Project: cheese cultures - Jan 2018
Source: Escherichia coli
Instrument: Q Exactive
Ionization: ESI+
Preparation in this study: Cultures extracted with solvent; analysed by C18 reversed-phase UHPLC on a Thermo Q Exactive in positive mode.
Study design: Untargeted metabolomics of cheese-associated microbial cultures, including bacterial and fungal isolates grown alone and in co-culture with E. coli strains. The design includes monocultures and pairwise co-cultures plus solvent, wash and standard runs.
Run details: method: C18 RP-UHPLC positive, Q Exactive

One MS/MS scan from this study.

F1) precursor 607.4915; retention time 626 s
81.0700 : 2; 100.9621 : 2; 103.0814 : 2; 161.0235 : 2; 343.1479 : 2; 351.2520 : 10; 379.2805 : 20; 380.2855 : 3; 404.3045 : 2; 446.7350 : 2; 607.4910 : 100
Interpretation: Not annotated.
